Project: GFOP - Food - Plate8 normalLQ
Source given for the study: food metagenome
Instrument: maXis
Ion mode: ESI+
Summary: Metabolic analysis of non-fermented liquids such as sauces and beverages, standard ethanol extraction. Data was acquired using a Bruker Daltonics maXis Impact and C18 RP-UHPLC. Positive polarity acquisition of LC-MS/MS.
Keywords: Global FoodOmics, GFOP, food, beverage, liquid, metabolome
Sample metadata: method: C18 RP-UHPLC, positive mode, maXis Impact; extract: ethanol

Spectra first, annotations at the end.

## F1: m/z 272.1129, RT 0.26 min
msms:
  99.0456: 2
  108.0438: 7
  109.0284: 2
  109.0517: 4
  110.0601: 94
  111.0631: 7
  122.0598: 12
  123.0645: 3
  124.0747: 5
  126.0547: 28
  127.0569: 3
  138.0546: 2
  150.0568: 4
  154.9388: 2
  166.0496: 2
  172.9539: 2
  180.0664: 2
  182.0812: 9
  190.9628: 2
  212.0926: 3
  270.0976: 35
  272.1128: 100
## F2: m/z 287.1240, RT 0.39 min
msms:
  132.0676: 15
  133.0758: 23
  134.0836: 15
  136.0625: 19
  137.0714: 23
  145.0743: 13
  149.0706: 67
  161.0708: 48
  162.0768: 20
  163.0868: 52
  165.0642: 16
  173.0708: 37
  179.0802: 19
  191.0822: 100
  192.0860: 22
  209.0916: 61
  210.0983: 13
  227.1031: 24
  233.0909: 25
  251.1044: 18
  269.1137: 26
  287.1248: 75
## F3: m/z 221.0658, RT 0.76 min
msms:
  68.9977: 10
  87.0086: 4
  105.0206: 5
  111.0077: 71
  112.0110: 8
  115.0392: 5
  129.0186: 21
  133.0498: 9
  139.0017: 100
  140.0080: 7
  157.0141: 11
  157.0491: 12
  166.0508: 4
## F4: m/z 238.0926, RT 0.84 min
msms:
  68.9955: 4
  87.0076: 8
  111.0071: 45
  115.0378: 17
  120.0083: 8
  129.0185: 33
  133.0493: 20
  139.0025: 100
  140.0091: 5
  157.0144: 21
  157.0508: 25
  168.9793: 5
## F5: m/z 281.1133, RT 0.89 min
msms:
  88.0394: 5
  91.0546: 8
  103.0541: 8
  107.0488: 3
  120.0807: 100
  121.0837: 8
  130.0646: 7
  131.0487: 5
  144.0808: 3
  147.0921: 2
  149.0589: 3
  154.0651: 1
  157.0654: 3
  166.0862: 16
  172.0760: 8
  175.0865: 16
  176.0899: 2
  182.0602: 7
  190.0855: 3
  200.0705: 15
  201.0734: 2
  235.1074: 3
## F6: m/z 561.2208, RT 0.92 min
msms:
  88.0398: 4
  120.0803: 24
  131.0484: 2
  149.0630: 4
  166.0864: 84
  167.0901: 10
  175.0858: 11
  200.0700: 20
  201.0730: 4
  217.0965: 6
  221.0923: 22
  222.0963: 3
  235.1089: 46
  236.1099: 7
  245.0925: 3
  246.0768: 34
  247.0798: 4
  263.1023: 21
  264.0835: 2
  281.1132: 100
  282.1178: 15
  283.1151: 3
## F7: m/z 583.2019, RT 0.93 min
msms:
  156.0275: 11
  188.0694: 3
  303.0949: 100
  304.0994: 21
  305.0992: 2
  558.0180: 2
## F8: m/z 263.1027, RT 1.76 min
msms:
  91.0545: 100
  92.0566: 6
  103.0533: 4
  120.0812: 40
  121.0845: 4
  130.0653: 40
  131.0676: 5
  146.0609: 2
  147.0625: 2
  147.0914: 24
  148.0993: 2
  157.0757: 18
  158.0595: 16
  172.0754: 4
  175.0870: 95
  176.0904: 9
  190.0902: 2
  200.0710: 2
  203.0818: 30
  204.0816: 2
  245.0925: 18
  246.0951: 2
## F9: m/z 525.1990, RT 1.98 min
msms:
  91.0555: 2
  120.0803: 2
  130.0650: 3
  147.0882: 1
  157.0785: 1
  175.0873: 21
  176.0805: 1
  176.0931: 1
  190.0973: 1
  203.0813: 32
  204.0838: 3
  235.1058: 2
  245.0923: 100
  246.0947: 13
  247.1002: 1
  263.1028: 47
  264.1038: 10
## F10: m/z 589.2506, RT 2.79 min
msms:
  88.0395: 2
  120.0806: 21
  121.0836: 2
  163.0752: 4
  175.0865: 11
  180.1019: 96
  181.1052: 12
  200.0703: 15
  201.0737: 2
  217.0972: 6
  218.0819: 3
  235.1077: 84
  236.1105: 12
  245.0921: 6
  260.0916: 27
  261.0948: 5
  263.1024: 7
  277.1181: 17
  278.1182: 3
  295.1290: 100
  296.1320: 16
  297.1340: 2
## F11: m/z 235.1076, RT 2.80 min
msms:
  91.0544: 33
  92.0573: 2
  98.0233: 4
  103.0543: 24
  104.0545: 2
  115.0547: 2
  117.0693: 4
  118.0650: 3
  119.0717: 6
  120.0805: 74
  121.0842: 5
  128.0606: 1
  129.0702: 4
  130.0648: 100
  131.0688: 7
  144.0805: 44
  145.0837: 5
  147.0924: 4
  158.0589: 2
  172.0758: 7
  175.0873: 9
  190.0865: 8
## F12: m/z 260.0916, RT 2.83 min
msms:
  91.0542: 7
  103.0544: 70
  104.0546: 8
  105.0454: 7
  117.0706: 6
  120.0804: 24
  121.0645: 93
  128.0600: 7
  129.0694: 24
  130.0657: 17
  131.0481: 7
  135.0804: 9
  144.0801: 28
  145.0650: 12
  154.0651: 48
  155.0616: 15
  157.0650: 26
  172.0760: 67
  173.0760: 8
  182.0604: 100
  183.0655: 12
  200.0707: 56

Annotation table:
F1 (272.1129): Best formula C12H17NO6 as [M+H]+; not identified further.
Fragment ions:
- 108.0438 C6H6NO+
- 110.0601 C6H8NO+
- 122.0598 C7H8NO+
- 124.0747 C7H10NO+
- 126.0547 C6H8NO2+
- 182.0812 C9H12NO3+
- 272.1128 C12H18NO6+ (precursor)
F2 (287.1240): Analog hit: Deoxyfructosazine | OCC(O)C(O)Cc1cnc(C(O)C(O)C(O)CO)cn1 | [M+H]+ | delta -18.0106 | -H2O. (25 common, 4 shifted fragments) Ion formula C12H19N2O6+. Treat the relationship as a lead only.
Fragment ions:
- 132.0676 C8H8N2+•
- 133.0758 C8H9N2+
- 134.0836 C8H10N2+•
- 136.0625 C7H8N2O+•
- 137.0714 C7H9N2O+
- 149.0706 C8H9N2O+
- 161.0708 C9H9N2O+
- 163.0868 C9H11N2O+
- 173.0708 C10H9N2O+
- 191.0822 C10H11N2O2+
- 209.0916 C10H13N2O3+
- 227.1031 C10H15N2O4+
- 233.0909 C12H13N2O3+
- 269.1137 C12H17N2O5+
- 287.1248 C12H19N2O6+ (precursor)
F3 (221.0658): C8H13O7+; most likely C8H12O7 as [M+H]+. No structure assigned.
Chance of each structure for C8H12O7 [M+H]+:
- 2-(2-ethoxy-2-oxoethyl)-2-hydroxybutanedioic acid, CCOC(=O)CC(O)(CC(=O)O)C(=O)O 0.40
- Citronensauredimethylester, COC(=O)CC(O)(CC(=O)OC)C(=O)O 0.04
- 3-ethoxycarbonyl-3-hydroxypentanedioic acid, CCOC(=O)C(O)(CC(=O)O)CC(=O)O 0.03
- something else 0.53
Fragment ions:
- 68.9977 C3HO2+
- 111.0077 C5H3O3+
- 115.0392 C5H7O3+
- 129.0186 C5H5O4+
- 133.0498 C5H9O4+
- 157.0491 C7H9O4+
F4 (238.0926): C8H16NO7+; most likely C8H12O7 as [M+NH4]+. No structure assigned. Class: Carboxylic acids and derivatives.
Chance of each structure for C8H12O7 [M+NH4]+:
- 2-(2-ethoxy-2-oxoethyl)-2-hydroxybutanedioic acid, CCOC(=O)CC(O)(CC(=O)O)C(=O)O 0.24
- 3-ethoxycarbonyl-3-hydroxypentanedioic acid, CCOC(=O)C(O)(CC(=O)O)CC(=O)O 0.06
- something else 0.70
Fragment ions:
- 87.0076 C3H3O3+
- 111.0071 C5H3O3+
- 129.0185 C5H5O4+
- 133.0493 C5H9O4+
F5 (281.1133): Asp-Phe, C13H16N2O5, [M+H]+, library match (level 2). SMILES NC(CC(=O)O)C(=O)NC(Cc1ccccc1)C(=O)O.
Fragment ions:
- 88.0394 C3H6NO2+
- 91.0546 C7H7+ benzyl/tropylium
- 103.0541 C8H7+
- 107.0488 C7H7O+
- 120.0807 C8H10N+ phenylalanine immonium
- 130.0646 C9H8N+
- 131.0487 C9H7O+
- 144.0808 C10H10N+
- 149.0589 C9H9O2+ (*C(Cc1ccccc1)C(=O)O)
- 157.0654 C11H9O+
- 166.0862 C9H12NO2+ (*NC(Cc1ccccc1)C(=O)O)
- 172.0760 C11H10NO+
- 175.0865 C10H11N2O+
- 182.0602 C12H8NO+
- 190.0855 C11H12NO2+
- 200.0705 C12H10NO2+
- 235.1074 C12H15N2O3+
F6 (561.2208): The ion is C26H33N4O10+.
Fragment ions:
- 88.0398 C3H6NO2+
- 120.0803 C8H10N+
- 166.0864 C9H12NO2+
- 175.0858 C10H11N2O+
- 200.0700 C12H10NO2+
- 217.0965 C12H13N2O2+
- 221.0923 C11H13N2O3+
- 246.0768 C13H12NO4+
- 263.1023 C13H15N2O4+
- 281.1132 C13H17N2O5+
F7 (583.2019): The ion is C26H32N4NaO10+. Another ion of the same compound would help confirm this.
Fragment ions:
- 303.0949 C13H16N2NaO5+
F8 (263.1027): The ion is C13H15N2O4+. Class: Carboxylic acids and derivatives.
Fragment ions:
- 91.0545 C7H7+
- 103.0533 C8H7+
- 120.0812 C8H10N+
- 130.0653 C9H8N+
- 147.0914 C9H11N2+
- 157.0757 C10H9N2+
- 158.0595 C10H8NO+
- 172.0754 C11H10NO+
- 175.0870 C10H11N2O+
- 203.0818 C11H11N2O2+
- 245.0925 C13H13N2O3+
F9 (525.1990): The ion is C26H29N4O8+. Class: Carboxylic acids and derivatives.
Fragment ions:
- 175.0873 C10H11N2O+
- 203.0813 C11H11N2O2+
- 245.0923 C13H13N2O3+
- 263.1028 C13H15N2O4+
F10 (589.2506): The ion is C28H37N4O10+.
Fragment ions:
- 120.0806 C8H10N+
- 175.0865 C10H11N2O+
- 180.1019 C10H14NO2+
- 200.0703 C12H10NO2+
- 217.0972 C12H13N2O2+
- 235.1077 C12H15N2O3+
- 245.0921 C13H13N2O3+
- 260.0916 C14H14NO4+
- 263.1024 C13H15N2O4+
- 277.1181 C14H17N2O4+
- 295.1290 C14H19N2O5+
F11 (235.1076): The ion is C12H15N2O3+. Class: Carboxylic acids and derivatives. Co-elutes with F10, which gives this ion as a fragment: possibly formed in the source.
Fragment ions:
- 91.0544 C7H7+
- 98.0233 C4H4NO2+
- 103.0543 C8H7+
- 120.0805 C8H10N+
- 129.0702 C10H9+
- 130.0648 C9H8N+
- 144.0805 C10H10N+
- 147.0924 C9H11N2+
- 172.0758 C11H10NO+
- 175.0873 C10H11N2O+
- 190.0865 C11H12NO2+
F12 (260.0916): C14H14NO4+; most likely C14H13NO4 as [M+H]+. No structure assigned.
Chance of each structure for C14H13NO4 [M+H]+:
- methyl 2-(2,5-dioxopyrrol-1-yl)-3-phenylpropanoate, COC(=O)C(Cc1ccccc1)N1C(=O)C=CC1=O 0.39
- something else 0.61
Fragment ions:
- 91.0542 C7H7+
- 103.0544 C8H7+
- 117.0706 C9H9+
- 120.0804 C8H10N+
- 121.0645 C8H9O+
- 129.0694 C10H9+
- 130.0657 C9H8N+
- 131.0481 C9H7O+
- 135.0804 C9H11O+
- 144.0801 C10H10N+
- 145.0650 C10H9O+
- 154.0651 C11H8N+
- 157.0650 C11H9O+
- 172.0760 C11H10NO+
- 182.0604 C12H8NO+
- 200.0707 C12H10NO2+
